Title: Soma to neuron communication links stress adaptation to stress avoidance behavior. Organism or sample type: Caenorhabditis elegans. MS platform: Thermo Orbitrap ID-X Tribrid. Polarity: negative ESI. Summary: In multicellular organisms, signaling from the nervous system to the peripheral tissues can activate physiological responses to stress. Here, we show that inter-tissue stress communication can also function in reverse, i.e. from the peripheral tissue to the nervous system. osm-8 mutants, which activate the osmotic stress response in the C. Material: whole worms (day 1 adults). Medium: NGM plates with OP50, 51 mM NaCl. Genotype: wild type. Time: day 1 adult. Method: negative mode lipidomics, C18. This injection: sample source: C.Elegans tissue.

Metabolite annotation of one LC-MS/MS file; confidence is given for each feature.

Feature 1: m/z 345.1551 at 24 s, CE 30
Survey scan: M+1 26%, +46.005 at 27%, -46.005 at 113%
M 10–50 %:
57.034 [C3H5O-],87.009 [C3H3O3-],129.018,183.123,267.124 [C14H19O5- loss of C2H6O3],345.155 [precursor]
S > 50 %:
59.014 [C2H3O2-]
ID: Composition C16H25O8-; not identified further. Confidence 0.97.

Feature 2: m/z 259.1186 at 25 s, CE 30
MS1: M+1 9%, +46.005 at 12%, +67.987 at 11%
W ≤ 10 %:
87.045 [C4H7O2-],95.050 [C6H7O-],127.040 [C6H7O3-],127.076 [C7H11O2-],145.051 [C6H9O4-],153.092 [C9H13O2-],155.072 [C8H11O3-],215.092 [C10H15O5- loss of C2H4O]
M 10–50 %:
57.035 [C3H5O-],73.029 [C3H5O2-],97.066 [C6H9O-],99.045 [C5H7O2-],111.082 [C7H11O-],113.061 [C6H9O2-],143.071 [C7H11O3-]
S > 50 %:
59.014 [C2H3O2-],87.009 [C3H3O3-],259.119 [precursor]
ID: Composition C12H19O6-; not identified further. Confidence 1.00.

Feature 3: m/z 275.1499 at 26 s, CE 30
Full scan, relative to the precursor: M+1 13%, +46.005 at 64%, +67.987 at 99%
M 10–50 %:
99.045 [C5H7O2-]
S > 50 %:
59.014 [C2H3O2-],143.072 [C7H11O3-],275.151 [precursor]
ID: Composition C13H23O6-; not identified further. Confidence 0.98.

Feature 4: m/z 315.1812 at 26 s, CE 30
M 10–50 %:
50.025,87.009 [C3H3O3-],212.199,253.256
S > 50 %:
59.014 [C2H3O2-]
ID: Composition C16H27O6-; not identified further. Confidence 0.91.

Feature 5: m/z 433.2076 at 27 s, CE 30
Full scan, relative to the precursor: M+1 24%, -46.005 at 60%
W ≤ 10 %:
71.014 [C3H3O2-],73.029 [C3H5O2-],85.030 [C4H5O2-],95.050 [C6H7O-],111.045 [C6H7O2-],112.986,145.051 [C6H9O4-],185.082 [C9H13O4-],244.976,373.226
M 10–50 %:
57.035 [C3H5O-],61.988,87.009 [C3H3O3-],97.066 [C6H9O-],99.045 [C5H7O2-],113.061 [C6H9O2-],143.071 [C7H11O3-]
S > 50 %:
59.014 [C2H3O2-]
ID: Tentative composition C20H33O10-. Confidence 0.72.
